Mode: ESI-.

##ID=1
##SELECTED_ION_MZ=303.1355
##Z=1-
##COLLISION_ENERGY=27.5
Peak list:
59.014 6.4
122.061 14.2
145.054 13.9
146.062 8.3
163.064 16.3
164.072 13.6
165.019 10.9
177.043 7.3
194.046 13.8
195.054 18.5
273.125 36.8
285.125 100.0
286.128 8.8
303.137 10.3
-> Ion C16H19N2O4-, likely [M-H]- of C16H20N2O4; structure open.
Peak formulas, by exact mass: 303.137 C16H19N2O4- (precursor) | 285.125 C16H17N2O3- | 273.125 C15H17N2O3- | 195.054 C9H9NO4-• | 194.046 C9H8NO4- | 165.019 C8H5O4- | 164.072 C9H10NO2- | 163.064 C9H9NO2-• | 146.062 C9H8NO- | 145.054 C9H7NO-• | 122.061 C7H8NO- | 59.014 C2H3O2-

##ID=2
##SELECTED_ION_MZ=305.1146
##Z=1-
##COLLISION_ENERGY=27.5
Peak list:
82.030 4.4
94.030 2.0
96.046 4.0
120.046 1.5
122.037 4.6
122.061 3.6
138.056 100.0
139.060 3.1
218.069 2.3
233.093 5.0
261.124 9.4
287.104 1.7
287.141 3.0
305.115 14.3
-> Ion C15H17N2O5-, likely [M-H]- of C15H18N2O5; structure open.
Peak formulas, by exact mass: 305.115 C15H17N2O5- (precursor) | 261.124 C14H17N2O3- | 233.093 C12H13N2O3- | 138.056 C7H8NO2- | 96.046 C5H6NO- | 82.030 C4H4NO-

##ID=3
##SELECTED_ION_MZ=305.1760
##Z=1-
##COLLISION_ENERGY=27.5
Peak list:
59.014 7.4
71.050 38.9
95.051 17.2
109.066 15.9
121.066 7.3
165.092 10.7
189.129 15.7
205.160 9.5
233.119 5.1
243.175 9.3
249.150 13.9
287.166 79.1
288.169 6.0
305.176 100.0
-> Ion C18H25O4-, likely [M-H]- of C18H26O4; structure open.
Possible structures for C18H26O4 [M-H]- (probability): CCC(O)C=CC1C(=O)C=CC1CC=CCCCCC(=O)O, p=9% | CCC(=O)C=CC1=C(CCCCCCCC(=O)O)C(=O)CC1 (in silico), p=5% | not listed, p=86%
Peak formulas, by exact mass: 305.176 C18H25O4- (precursor) | 287.166 C18H23O3- | 249.150 C15H21O3- | 243.175 C17H23O- | 233.119 C14H17O3- | 205.160 C14H21O- | 189.129 C13H17O- | 165.092 C10H13O2- | 121.066 C8H9O- | 109.066 C7H9O- | 95.051 C6H7O- | 71.050 C4H7O- | 59.014 C2H3O2-

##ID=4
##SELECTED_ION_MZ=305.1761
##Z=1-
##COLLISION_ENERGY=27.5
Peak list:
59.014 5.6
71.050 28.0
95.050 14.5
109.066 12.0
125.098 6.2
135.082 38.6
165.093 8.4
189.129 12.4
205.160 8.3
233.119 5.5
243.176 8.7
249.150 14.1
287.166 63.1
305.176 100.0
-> Ion C18H25O4-, likely [M-H]- of C18H26O4; structure open.
Possible structures for C18H26O4 [M-H]- (probability): CCC(O)C=CC1C(=O)C=CC1CC=CCCCCC(=O)O, p=9% | CCC(=O)C=CC1=C(CCCCCCCC(=O)O)C(=O)CC1 (in silico), p=5% | not listed, p=86%
Peak formulas, by exact mass: 305.176 C18H25O4- (precursor) | 287.166 C18H23O3- | 249.150 C15H21O3- | 243.176 C17H23O- | 233.119 C14H17O3- | 205.160 C14H21O- | 189.129 C13H17O- | 165.093 C10H13O2- | 135.082 C9H11O- | 125.098 C8H13O- | 109.066 C7H9O- | 95.050 C6H7O- | 71.050 C4H7O- | 59.014 C2H3O2-

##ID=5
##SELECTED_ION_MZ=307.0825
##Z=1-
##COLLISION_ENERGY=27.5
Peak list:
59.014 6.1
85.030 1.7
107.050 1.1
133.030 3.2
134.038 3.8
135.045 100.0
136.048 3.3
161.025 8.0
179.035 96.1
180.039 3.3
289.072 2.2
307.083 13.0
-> Ion C15H15O7-, likely [M-H]- of C15H16O7; structure open.
Peak formulas, by exact mass: 307.083 C15H15O7- (precursor) | 179.035 C9H7O4- | 161.025 C9H5O3- | 135.045 C8H7O2- | 59.014 C2H3O2-

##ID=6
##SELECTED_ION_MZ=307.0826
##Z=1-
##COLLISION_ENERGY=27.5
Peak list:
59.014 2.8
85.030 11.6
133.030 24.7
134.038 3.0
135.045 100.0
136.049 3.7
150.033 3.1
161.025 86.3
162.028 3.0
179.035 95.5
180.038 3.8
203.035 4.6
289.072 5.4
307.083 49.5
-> Ion C15H15O7-, likely [M-H]- of C15H16O7; structure open. Class: Cinnamic acids and derivatives.
Peak formulas, by exact mass: 307.083 C15H15O7- (precursor) | 289.072 C15H13O6- | 203.035 C11H7O4- | 179.035 C9H7O4- | 161.025 C9H5O3- | 135.045 C8H7O2- | 133.030 C8H5O2- | 85.030 C4H5O2-

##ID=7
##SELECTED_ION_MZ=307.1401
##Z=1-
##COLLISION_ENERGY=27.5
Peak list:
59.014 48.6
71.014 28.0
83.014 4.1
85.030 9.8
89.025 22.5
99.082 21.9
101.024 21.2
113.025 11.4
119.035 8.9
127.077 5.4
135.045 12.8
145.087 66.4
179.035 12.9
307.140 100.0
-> Ion C13H23O8-, likely [M-H]- of C13H24O8; structure open.
Peak formulas, by exact mass: 307.140 C13H23O8- (precursor) | 145.087 C7H13O3- | 135.045 C8H7O2- | 127.077 C7H11O2- | 119.035 C4H7O4- | 113.025 C5H5O3- | 101.024 C4H5O3- | 99.082 C6H11O- | 89.025 C3H5O3- | 85.030 C4H5O2- | 83.014 C4H3O2- | 71.014 C3H3O2- | 59.014 C2H3O2-

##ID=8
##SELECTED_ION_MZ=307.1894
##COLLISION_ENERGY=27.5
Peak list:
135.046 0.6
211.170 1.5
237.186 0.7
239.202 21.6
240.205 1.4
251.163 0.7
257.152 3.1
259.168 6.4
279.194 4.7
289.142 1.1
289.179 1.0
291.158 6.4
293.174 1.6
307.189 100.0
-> Unassigned.

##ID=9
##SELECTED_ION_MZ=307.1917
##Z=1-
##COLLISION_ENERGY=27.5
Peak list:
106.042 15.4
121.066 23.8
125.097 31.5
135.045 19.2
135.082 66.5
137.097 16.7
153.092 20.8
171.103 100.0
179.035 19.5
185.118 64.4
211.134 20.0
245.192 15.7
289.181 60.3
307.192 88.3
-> The ion is C18H27O4-.
Peak formulas, by exact mass: 307.192 C18H27O4- (precursor) | 289.181 C18H25O3- | 245.192 C17H25O- | 211.134 C12H19O3- | 185.118 C10H17O3- | 179.035 C9H7O4- | 171.103 C9H15O3- | 153.092 C9H13O2- | 137.097 C9H13O- | 135.082 C9H11O- | 135.045 C8H7O2- | 125.097 C8H13O- | 121.066 C8H9O- | 106.042 C7H6O-•

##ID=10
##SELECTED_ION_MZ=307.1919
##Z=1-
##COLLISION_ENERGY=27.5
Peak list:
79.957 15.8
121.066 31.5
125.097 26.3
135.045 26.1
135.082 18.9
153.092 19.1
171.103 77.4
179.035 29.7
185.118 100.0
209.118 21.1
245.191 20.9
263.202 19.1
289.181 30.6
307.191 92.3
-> The ion is C18H27O4-.
Peak formulas, by exact mass: 307.191 C18H27O4- (precursor) | 289.181 C18H25O3- | 263.202 C17H27O2- | 245.191 C17H25O- | 209.118 C12H17O3- | 185.118 C10H17O3- | 179.035 C9H7O4- | 171.103 C9H15O3- | 153.092 C9H13O2- | 135.082 C9H11O- | 135.045 C8H7O2- | 125.097 C8H13O- | 121.066 C8H9O-

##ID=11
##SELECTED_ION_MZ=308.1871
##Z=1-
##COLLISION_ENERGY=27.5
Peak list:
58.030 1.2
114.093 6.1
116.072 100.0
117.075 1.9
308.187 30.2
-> Ion C17H26NO4-, likely [M-H]- of C17H27NO4; structure open. Class: Carboxylic acids and derivatives.
Possible structures for C17H27NO4 [M-H]- (probability): CCC=CCC1C(=O)CCC1CC(=O)NC(C(=O)O)C(C)C (in silico), p=16% | not listed, p=84%
Peak formulas, by exact mass: 308.187 C17H26NO4- (precursor) | 116.072 C5H10NO2- | 114.093 C6H12NO-

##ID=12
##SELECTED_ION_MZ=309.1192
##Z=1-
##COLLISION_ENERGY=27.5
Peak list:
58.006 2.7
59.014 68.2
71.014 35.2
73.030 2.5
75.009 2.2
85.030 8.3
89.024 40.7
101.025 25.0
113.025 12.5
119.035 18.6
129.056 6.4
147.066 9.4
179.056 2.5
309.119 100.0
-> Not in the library, but it fragments like Trehalose (OCC1OC(OC2OC(CO)C(O)C(O)C2O)C(O)C(O)C1O) offset by -31.9898 = -O2. Likely C12H22O9, observed as [M-H]-. Reads as two oxygens fewer.
Peak formulas, by exact mass: 309.119 C12H21O9- (precursor) | 179.056 C6H11O6- | 147.066 C6H11O4- | 129.056 C6H9O3- | 119.035 C4H7O4- | 113.025 C5H5O3- | 101.025 C4H5O3- | 89.024 C3H5O3- | 85.030 C4H5O2- | 73.030 C3H5O2- | 71.014 C3H3O2- | 59.014 C2H3O2-

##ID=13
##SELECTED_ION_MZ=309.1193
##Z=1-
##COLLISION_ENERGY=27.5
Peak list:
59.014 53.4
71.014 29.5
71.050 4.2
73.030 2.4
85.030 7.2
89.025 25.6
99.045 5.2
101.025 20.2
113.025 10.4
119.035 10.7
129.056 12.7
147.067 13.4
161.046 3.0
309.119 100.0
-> Level 3: related to the [M-H]- ion of Trehalose, OCC1OC(OC2OC(CO)C(O)C(O)C2O)C(O)C(O)C1O, with -O2 (-31.9898 Da). Likely C12H22O9, observed as [M-H]-. Most simply two oxygens fewer, position undetermined.
Peak formulas, by exact mass: 309.119 C12H21O9- (precursor) | 161.046 C6H9O5- | 147.067 C6H11O4- | 129.056 C6H9O3- | 119.035 C4H7O4- | 113.025 C5H5O3- | 101.025 C4H5O3- | 99.045 C5H7O2- | 89.025 C3H5O3- | 85.030 C4H5O2- | 73.030 C3H5O2- | 71.014 C3H3O2- | 59.014 C2H3O2-

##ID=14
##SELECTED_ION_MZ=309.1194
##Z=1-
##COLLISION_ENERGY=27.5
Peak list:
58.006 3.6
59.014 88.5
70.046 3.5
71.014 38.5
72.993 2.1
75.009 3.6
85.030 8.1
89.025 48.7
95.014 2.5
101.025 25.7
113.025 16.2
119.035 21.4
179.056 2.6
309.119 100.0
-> The ion is C12H21O9-.
Peak formulas, by exact mass: 309.119 C12H21O9- (precursor) | 119.035 C4H7O4- | 113.025 C5H5O3- | 101.025 C4H5O3- | 89.025 C3H5O3- | 85.030 C4H5O2- | 75.009 C2H3O3- | 71.014 C3H3O2- | 59.014 C2H3O2-

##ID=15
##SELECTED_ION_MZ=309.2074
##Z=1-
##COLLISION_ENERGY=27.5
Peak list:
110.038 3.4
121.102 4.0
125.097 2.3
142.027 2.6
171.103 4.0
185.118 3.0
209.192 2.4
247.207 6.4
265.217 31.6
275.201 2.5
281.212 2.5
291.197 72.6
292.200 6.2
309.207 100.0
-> The ion is C18H29O4-.
Peak formulas, by exact mass: 309.207 C18H29O4- (precursor) | 291.197 C18H27O3- | 265.217 C17H29O2- | 247.207 C17H27O- | 185.118 C10H17O3- | 171.103 C9H15O3- | 121.102 C9H13-

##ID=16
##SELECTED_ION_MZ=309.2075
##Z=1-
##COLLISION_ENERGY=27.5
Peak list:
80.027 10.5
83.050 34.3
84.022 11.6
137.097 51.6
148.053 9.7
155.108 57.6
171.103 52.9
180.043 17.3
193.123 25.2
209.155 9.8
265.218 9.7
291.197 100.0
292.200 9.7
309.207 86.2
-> The ion is C18H29O4-.
Peak formulas, by exact mass: 309.207 C18H29O4- (precursor) | 291.197 C18H27O3- | 265.218 C17H29O2- | 209.155 C13H21O2- | 193.123 C12H17O2- | 171.103 C9H15O3- | 155.108 C9H15O2- | 137.097 C9H13O- | 83.050 C5H7O- | 80.027 C5H4O-•

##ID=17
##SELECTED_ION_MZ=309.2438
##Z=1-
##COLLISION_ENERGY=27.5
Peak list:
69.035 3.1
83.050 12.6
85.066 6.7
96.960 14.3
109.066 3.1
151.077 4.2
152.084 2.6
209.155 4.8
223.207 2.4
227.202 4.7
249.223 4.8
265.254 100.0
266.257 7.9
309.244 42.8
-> The ion is C19H33O3-.
Peak formulas, by exact mass: 309.244 C19H33O3- (precursor) | 265.254 C18H33O- | 249.223 C17H29O- | 227.202 C14H27O2- | 209.155 C13H21O2- | 151.077 C9H11O2- | 85.066 C5H9O- | 83.050 C5H7O-

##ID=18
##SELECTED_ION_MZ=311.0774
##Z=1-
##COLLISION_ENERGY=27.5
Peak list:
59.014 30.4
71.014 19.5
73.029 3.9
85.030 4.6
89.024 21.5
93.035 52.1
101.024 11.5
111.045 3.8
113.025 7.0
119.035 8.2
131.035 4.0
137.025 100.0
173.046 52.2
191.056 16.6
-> The ion is C14H15O8-.
Peak formulas, by exact mass: 191.056 C7H11O6- | 173.046 C7H9O5- | 137.025 C7H5O3- | 131.035 C5H7O4- | 119.035 C4H7O4- | 113.025 C5H5O3- | 101.024 C4H5O3- | 93.035 C6H5O- | 89.024 C3H5O3- | 85.030 C4H5O2- | 71.014 C3H3O2- | 59.014 C2H3O2-

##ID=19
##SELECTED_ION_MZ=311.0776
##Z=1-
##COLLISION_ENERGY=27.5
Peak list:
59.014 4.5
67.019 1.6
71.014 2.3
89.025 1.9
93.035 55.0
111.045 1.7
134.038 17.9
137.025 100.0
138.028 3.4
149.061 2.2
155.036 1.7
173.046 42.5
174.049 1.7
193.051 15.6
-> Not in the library, but it fragments like Methyl chlorogenate (COC(=O)C1(O)CC(O)C(O)C(OC(=O)C=Cc2ccc(O)c(O)c2)C1) offset by -56.0262 = -C3H4O. Ion C14H15O8-, neutral C14H16O8. The link is tentative.
Peak formulas, by exact mass: 193.051 C10H9O4- | 173.046 C7H9O5- | 155.036 C7H7O4- | 149.061 C9H9O2- | 137.025 C7H5O3- | 134.038 C8H6O2-• | 111.045 C6H7O2- | 93.035 C6H5O- | 71.014 C3H3O2- | 67.019 C4H3O- | 59.014 C2H3O2-

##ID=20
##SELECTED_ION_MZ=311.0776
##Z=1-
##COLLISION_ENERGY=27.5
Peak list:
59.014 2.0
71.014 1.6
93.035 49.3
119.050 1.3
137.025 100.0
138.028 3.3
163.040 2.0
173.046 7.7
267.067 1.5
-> Ion C14H15O8-, likely [M-H]- of C14H16O8; structure open.
Possible structures for C14H16O8 [M-H]- (probability): O=C(OC1CC(O)(C(=O)O)CC(O)C1O)c1ccc(O)cc1, p=28% | O=C(C=Cc1ccco1)OC1(C(=O)O)CC(O)C(O)C(O)C1, p=5% | not listed, p=67%
Peak formulas, by exact mass: 173.046 C7H9O5- | 137.025 C7H5O3- | 93.035 C6H5O-

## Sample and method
Organism listed for the study: Ilex latifolia
Mass spectrometer: Q Exactive
Title: Reference metabolome of Ilex latifolia, several tissues, redundant spectra removed
